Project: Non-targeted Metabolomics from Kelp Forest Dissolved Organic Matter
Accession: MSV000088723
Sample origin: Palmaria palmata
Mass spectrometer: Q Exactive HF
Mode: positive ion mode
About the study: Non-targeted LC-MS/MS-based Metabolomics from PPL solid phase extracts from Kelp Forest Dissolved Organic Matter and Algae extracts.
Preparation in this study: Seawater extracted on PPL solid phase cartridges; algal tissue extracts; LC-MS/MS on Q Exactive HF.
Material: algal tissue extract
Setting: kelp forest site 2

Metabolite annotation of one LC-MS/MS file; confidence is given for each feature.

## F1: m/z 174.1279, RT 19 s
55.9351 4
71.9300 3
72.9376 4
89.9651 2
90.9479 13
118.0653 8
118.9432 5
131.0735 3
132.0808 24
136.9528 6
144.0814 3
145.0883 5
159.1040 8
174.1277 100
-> Likely formula C12H15N ([M+H]+, ion C12H16N+).
Peak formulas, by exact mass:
m/z 174.1277 precursor
m/z 159.1040 C11H13N+•
m/z 145.0883 C10H11N+•
m/z 144.0814 C10H10N+ (C2H6 lost)
m/z 132.0808 C9H10N+ (C3H6 lost)
m/z 131.0735 C9H9N+•
m/z 118.0653 C8H8N+ (C4H8 lost)
Structure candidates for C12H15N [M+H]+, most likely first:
2,2,4-Trimethyl-1,2-dihydroquinoline, CC1=CC(C)(C)Nc2ccccc21 13%
other 87%

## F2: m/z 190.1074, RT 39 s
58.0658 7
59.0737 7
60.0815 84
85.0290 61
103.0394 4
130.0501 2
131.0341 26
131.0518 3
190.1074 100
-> The ion is C8H16NO4+.
Peak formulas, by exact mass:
m/z 190.1074 precursor
m/z 131.0341 C5H7O4+ (C3H9N lost)
m/z 103.0394 C4H7O3+ (C4H9NO lost)
m/z 85.0290 C4H5O2+ (C4H11NO2 lost)
m/z 60.0815 C3H10N+ (C5H6O4 lost)
m/z 58.0658 C3H8N+ (C5H8O4 lost)

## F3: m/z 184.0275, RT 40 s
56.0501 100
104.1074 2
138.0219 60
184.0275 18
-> C4H9NO5S, seen as [M+H]+; assigned to Homocysteic acid, NC(CCS(=O)(=O)O)C(=O)O. Likely class: Carboxylic acids and derivatives.
Peak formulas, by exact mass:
m/z 184.0275 precursor
m/z 138.0219 C3H8NO3S+ (CH2O2 lost)
m/z 56.0501 C3H6N+ (CH4O5S lost)
Structure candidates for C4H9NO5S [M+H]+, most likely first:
Homocysteic acid, NC(CCS(=O)(=O)O)C(=O)O 92%
other 8%

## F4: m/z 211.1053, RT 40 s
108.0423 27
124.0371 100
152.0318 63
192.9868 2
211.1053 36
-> Likely formula C8H16N2O3 ([M+Na]+, ion C8H16N2NaO3+). Likely class: Carboxylic acids and derivatives.
Peak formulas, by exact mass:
m/z 211.1053 precursor
m/z 152.0318 C5H7NNaO3+ (C3H9N lost)
m/z 124.0371 C4H7NNaO2+ (C4H9NO lost)
m/z 108.0423 C4H7NNaO+ (C4H9NO2 lost)
Structure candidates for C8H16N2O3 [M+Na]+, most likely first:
DIBOA tetrahexose, C[N+](C)(C)C(CCC(N)=O)C(=O)[O-] 25%
other 75%

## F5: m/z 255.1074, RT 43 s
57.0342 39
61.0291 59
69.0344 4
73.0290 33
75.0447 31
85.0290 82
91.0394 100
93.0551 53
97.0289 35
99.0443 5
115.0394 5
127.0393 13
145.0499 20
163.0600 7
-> Likely formula C9H18O8 ([M+H]+, ion C9H19O8+). Likely class: Glycerolipids.
Peak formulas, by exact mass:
m/z 163.0600 C6H11O5+ (C3H8O3 lost)
m/z 145.0499 C6H9O4+ (C3H10O4 lost)
m/z 127.0393 C6H7O3+ (C3H12O5 lost)
m/z 115.0394 C5H7O3+ (C4H12O5 lost)
m/z 99.0443 C5H7O2+ (C4H12O6 lost)
m/z 97.0289 C5H5O2+ (C4H14O6 lost)
m/z 93.0551 C3H9O3+ (C6H10O5 lost)
m/z 91.0394 C3H7O3+ (C6H12O5 lost)
m/z 85.0290 C4H5O2+ (C5H14O6 lost)
m/z 75.0447 C3H7O2+ (C6H12O6 lost)
m/z 73.0290 C3H5O2+ (C6H14O6 lost)
m/z 69.0344 C4H5O+ (C5H14O7 lost)
m/z 61.0291 C2H5O2+ (C7H14O6 lost)
m/z 57.0342 C3H5O+ (C6H14O7 lost)
Structure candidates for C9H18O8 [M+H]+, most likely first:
OCC(O)COC1OC(CO)C(O)C(O)C1O 45%
2-(alpha-galactosyl)glycerol, OCC(CO)OC1OC(CO)C(O)C(O)C1O 22%
OCC(CO)OC1(O)COC(CO)C(O)C1O 5%
other 28%

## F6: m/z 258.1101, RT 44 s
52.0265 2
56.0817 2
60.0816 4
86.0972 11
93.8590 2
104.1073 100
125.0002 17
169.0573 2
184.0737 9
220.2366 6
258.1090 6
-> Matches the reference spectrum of Glycero-3-phosphocholine. Formula C8H21NO6P, ion [M]+, structure C[N+](C)(C)CCOP(=O)(O)OCC(O)CO. Class: Lipids and lipid-like molecules > Glycerophospholipids.
Peak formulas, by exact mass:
m/z 258.1090 precursor
m/z 184.0737 C5H15NO4P+ (C3H6O2 lost)
m/z 125.0002 C2H6O4P+ (C6H15NO2 lost)
m/z 104.1073 C5H14NO+ (C3H7O5P lost)
m/z 86.0972 C5H12N+ (C3H9O6P lost)
m/z 60.0816 C3H10N+ (C5H11O6P lost)

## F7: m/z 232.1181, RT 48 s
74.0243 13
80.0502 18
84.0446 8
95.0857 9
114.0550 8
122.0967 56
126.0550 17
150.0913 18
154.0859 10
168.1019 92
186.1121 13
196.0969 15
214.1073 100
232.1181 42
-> Likely formula C10H17NO5 ([M+H]+, ion C10H18NO5+). Likely class: Carboxylic acids and derivatives.
Peak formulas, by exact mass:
m/z 232.1181 precursor
m/z 214.1073 C10H16NO4+ (H2O lost)
m/z 196.0969 C10H14NO3+ (2 H2O lost)
m/z 186.1121 C9H16NO3+ (CH2O2 lost)
m/z 168.1019 C9H14NO2+ (CH2O2 + H2O lost)
m/z 154.0859 C8H12NO2+ (C2H6O3 lost)
m/z 150.0913 C9H12NO+ (CH6O4 lost)
m/z 126.0550 C6H8NO2+ (C4H10O3 lost)
m/z 122.0967 C8H12N+ (C2H6O5 lost)
m/z 114.0550 C5H8NO2+ (C5H10O3 lost)
m/z 95.0857 C7H11+ (C3H7NO5 lost)
m/z 84.0446 C4H6NO+ (C6H12O4 lost)
m/z 80.0502 C5H6N+ (C5H12O5 lost)
m/z 74.0243 C2H4NO2+ (C8H14O3 lost)
Structure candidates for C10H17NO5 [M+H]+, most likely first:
CC(C)(O)C1CNC(C(=O)O)C1CC(=O)O 23%
CC(C)C1(O)CNC(C(=O)O)C1CC(=O)O (in silico) 4%
other 73%

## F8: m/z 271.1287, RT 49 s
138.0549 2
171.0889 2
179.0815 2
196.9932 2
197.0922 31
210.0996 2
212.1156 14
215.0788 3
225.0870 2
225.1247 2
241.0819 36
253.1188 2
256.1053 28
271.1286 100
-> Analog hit: Palythene | CC=CNC1=C(OC)C(=NCC(=O)O)CC(O)(CO)C1 | [M+H]+ | delta -14.0157 | -CH2. Formula C12H18N2O5, [M+H]+. Reads as one CH2 fewer (demethylated form or lower homolog). Treat the relationship as a lead only.
Peak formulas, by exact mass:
m/z 271.1286 precursor
m/z 256.1053 C11H16N2O5+•
m/z 253.1188 C12H17N2O4+ (H2O lost)
m/z 241.0819 C10H13N2O5+ (C2H6 lost)
m/z 225.0870 C10H13N2O4+ (C2H6O lost)
m/z 212.1156 C10H16N2O3+•
m/z 197.0922 C9H13N2O3+ (C3H6O2 lost)
m/z 179.0815 C9H11N2O2+ (C3H8O3 lost)
m/z 138.0549 C7H8NO2+ (C5H11NO3 lost)
